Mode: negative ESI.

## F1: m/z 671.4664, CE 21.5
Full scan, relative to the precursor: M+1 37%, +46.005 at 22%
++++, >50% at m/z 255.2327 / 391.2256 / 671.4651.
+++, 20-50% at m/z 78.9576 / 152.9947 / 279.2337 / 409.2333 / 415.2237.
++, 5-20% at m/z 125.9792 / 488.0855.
phosphatidic acid; PA 16:0_18:2; C37H69O8P; [M-H]-. Double-bond positions are not determined. RT = 16.5 min.
Assigned peaks: 255.2327 C16H31O2-; 279.2337 C18H31O2-; 391.2256 C19H36O6P-; 671.4651 precursor

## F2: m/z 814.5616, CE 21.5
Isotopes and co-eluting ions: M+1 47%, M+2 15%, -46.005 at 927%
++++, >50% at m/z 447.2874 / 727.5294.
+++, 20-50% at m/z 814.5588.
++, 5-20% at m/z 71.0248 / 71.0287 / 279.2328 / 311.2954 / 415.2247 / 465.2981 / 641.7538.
Ion formula C44H81NO10P-; adduct and structure open. Class: Glycerophospholipids. RT = 16.6 min.
Assigned peaks: 279.2328 C18H31O2-; 311.2954 C20H39O2-; 415.2247 C21H36O6P-; 447.2874 C23H44O6P-; 465.2981 C23H46O7P-; 727.5294 C41H76O8P-; 814.5588 precursor

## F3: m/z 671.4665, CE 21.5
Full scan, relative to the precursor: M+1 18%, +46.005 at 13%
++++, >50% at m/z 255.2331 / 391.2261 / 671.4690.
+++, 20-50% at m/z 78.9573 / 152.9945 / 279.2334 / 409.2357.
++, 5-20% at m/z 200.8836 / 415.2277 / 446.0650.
Fragments are those of a phosphatidic acid. Mass fits PA 16:0_18:2, C37H69O8P, as [M-H]-. Double-bond positions are not determined. RT = 16.7 min.
Assigned peaks: 255.2331 C16H31O2-; 279.2334 C18H31O2-; 391.2261 C19H36O6P-; 409.2357 C19H38O7P-; 671.4690 precursor

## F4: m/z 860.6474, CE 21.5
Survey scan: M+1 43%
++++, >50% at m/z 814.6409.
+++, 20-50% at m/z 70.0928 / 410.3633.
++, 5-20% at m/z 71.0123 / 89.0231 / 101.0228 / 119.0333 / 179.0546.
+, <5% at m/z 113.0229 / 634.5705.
Ion formula C47H90NO12-; adduct and structure open. Class: Sphingolipids. RT = 16.8 min.
Assigned peaks: 410.3633 C25H48NO3-; 814.6409 C46H88NO10-

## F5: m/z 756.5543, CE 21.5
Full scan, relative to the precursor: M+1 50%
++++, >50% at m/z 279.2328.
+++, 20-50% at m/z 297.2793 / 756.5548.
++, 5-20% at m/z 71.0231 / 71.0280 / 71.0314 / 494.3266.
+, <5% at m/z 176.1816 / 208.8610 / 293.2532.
Likely formula C42H80NO8P ([M-H]-, ion C42H79NO8P-). Class: Glycerophospholipids. RT = 16.8 min.
Assigned peaks: 279.2328 C18H31O2-; 297.2793 C19H37O2-; 756.5548 precursor

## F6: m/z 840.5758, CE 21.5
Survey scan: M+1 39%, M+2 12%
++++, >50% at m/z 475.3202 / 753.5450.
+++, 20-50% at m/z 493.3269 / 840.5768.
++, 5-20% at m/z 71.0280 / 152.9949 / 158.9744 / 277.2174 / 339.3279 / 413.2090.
Likely formula C46H84NO10P ([M-H]-, ion C46H83NO10P-). Class: Glycerophospholipids. RT = 17.0 min.
Assigned peaks: 152.9949 C3H6O5P-; 277.2174 C18H29O2-; 413.2090 C21H34O6P-; 475.3202 C25H48O6P-; 753.5450 C43H78O8P-; 840.5768 precursor

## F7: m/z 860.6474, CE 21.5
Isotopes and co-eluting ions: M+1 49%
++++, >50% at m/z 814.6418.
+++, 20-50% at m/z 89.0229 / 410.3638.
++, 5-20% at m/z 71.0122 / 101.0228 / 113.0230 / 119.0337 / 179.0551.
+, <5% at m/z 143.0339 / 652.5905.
Ion formula C47H90NO12-; adduct and structure open. Class: Sphingolipids. RT = 17.1 min.
Assigned peaks: 179.0551 C6H11O6-; 410.3638 C25H48NO3-; 814.6418 C46H88NO10-

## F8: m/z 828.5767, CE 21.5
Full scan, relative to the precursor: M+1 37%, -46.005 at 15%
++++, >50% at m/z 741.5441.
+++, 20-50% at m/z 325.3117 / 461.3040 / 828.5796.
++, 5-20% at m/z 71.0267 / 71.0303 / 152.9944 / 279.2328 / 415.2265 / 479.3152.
PS 18:2_21:0, C45H84NO10P, [M-H]-; phosphatidylserine by its class-specific fragments. RT = 17.2 min.
Assigned peaks: 279.2328 C18H31O2-; 325.3117 C21H41O2-; 461.3040 C24H46O6P-; 479.3152 C24H48O7P-; 741.5441 C42H78O8P-; 828.5796 precursor

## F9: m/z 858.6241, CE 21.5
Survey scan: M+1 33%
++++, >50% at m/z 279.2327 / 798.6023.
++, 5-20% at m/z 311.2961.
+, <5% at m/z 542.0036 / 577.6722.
phosphatidylcholine; PC 18:2_20:0; C46H88NO8P; [M+HCOO]-. RT = 17.3 min.
Assigned peaks: 279.2327 C18H31O2-; 311.2961 C20H39O2-; 798.6023 C45H85NO8P-

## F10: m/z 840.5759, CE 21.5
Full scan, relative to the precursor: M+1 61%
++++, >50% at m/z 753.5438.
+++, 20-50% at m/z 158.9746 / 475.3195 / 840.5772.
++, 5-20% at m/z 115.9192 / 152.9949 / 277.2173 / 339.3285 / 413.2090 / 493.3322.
Likely formula C46H84NO10P ([M-H]-, ion C46H83NO10P-). Class: Glycerophospholipids. RT = 17.4 min.
Assigned peaks: 152.9949 C3H6O5P-; 277.2173 C18H29O2-; 413.2090 C21H34O6P-; 475.3195 C25H48O6P-; 493.3322 C28H48NO4P-•; 753.5438 C43H78O8P-; 840.5772 precursor

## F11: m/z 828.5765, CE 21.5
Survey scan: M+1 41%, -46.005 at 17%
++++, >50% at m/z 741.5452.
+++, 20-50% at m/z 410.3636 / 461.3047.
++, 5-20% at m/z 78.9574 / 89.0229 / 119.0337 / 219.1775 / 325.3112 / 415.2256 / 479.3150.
Ion formula C45H83NO10P-; adduct and structure open. Class: Glycerophospholipids. RT = 17.6 min.
Assigned peaks: 325.3112 C21H41O2-; 410.3636 C25H48NO3-; 415.2256 C21H36O6P-; 461.3047 C24H46O6P-; 479.3150 C24H48O7P-; 741.5452 C42H78O8P-

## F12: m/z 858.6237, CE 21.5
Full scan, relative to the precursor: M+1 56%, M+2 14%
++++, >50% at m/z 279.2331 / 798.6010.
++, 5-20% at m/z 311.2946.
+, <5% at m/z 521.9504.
Lipid: PC 18:2_20:0 (C46H88NO8P, [M+HCOO]-). RT = 17.6 min.
Assigned peaks: 279.2331 C18H31O2-; 311.2946 C20H39O2-; 798.6010 C45H85NO8P-

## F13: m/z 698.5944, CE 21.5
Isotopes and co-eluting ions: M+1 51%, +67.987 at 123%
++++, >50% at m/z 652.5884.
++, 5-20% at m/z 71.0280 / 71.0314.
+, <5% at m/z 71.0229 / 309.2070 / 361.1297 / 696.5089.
Ion formula C41H80NO7-; adduct and structure open. Class: Sphingolipids. RT = 18.1 min.
Assigned peaks: 652.5884 C40H78NO5-

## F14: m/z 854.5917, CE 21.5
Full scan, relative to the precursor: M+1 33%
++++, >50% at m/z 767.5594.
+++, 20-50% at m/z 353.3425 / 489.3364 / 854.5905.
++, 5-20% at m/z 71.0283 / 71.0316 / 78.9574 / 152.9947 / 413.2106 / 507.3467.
phosphatidylserine; PS 41:3; C47H86NO10P; [M-H]-. Only the total of carbons and double bonds is known. RT = 18.2 min.
Assigned peaks: 353.3425 C23H45O2-; 413.2106 C21H34O6P-; 489.3364 C29H48NO3P-•; 507.3467 C26H52O7P-; 767.5594 C44H80O8P-; 854.5905 precursor

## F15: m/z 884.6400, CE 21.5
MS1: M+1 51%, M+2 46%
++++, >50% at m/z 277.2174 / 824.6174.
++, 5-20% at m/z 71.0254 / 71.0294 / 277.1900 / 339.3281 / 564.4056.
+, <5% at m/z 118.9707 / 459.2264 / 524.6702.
PC 18:3_22:0, C48H90NO8P, [M+HCOO]-; phosphatidylcholine by its class-specific fragments. RT = 18.2 min.
Assigned peaks: 277.2174 C18H29O2-; 824.6174 C47H87NO8P-

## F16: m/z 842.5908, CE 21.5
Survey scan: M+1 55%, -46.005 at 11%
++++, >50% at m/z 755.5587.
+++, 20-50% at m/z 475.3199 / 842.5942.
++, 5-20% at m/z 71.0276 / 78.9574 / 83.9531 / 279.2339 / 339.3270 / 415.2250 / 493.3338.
Ion formula C46H85NO10P-; adduct and structure open. RT = 18.3 min.
Assigned peaks: 339.3270 C22H43O2-; 415.2250 C21H36O6P-; 475.3199 C25H48O6P-; 493.3338 C28H48NO4P-•; 755.5587 C43H80O8P-; 842.5942 precursor

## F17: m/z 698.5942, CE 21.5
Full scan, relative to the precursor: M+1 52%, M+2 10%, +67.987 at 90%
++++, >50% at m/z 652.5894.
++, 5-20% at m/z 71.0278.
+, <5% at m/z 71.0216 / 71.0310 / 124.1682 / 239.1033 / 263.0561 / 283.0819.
Ion formula C41H80NO7-; adduct and structure open. Class: Sphingolipids. RT = 18.5 min.
Assigned peaks: 652.5894 C40H78NO5-

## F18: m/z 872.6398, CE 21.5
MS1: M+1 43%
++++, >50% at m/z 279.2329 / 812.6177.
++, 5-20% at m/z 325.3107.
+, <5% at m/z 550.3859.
Fragments are those of a phosphatidylcholine. Mass fits PC 18:2_21:0, C47H90NO8P, as [M+HCOO]-. RT = 18.5 min.
Assigned peaks: 279.2329 C18H31O2-; 325.3107 C21H41O2-; 812.6177 C46H87NO8P-

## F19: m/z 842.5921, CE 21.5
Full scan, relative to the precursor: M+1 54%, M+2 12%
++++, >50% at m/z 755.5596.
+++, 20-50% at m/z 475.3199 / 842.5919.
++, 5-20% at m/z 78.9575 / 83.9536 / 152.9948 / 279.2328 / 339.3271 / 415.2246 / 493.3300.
Likely formula C46H86NO10P ([M-H]-, ion C46H85NO10P-). RT = 18.7 min.
Assigned peaks: 152.9948 C3H6O5P-; 279.2328 C18H31O2-; 339.3271 C22H43O2-; 415.2246 C21H36O6P-; 475.3199 C25H48O6P-; 493.3300 C25H50O7P-; 755.5596 C43H80O8P-; 842.5919 precursor

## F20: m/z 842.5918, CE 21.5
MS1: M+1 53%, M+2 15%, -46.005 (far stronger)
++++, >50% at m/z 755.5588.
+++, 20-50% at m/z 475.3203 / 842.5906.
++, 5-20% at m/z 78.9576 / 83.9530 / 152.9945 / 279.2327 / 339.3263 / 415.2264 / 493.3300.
Ion formula C46H85NO10P-; adduct and structure open. Class: Glycerophospholipids. RT = 18.9 min.
Assigned peaks: 279.2327 C18H31O2-; 339.3263 C22H43O2-; 415.2264 C21H36O6P-; 475.3203 C25H48O6P-; 493.3300 C25H50O7P-; 755.5588 C43H80O8P-; 842.5906 precursor

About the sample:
Sample origin: Solanum lycopersicum
Mass spectrometer: Thermo Q Exactive Plus Orbitrap
Study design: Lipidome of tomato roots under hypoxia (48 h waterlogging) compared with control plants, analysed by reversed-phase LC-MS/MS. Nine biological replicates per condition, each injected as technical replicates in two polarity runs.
Material: roots
Method: C30 reversed phase, negative mode
Strain: Moneymaker
Extract: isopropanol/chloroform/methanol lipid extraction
Treatment: control (no waterlogging)
Study: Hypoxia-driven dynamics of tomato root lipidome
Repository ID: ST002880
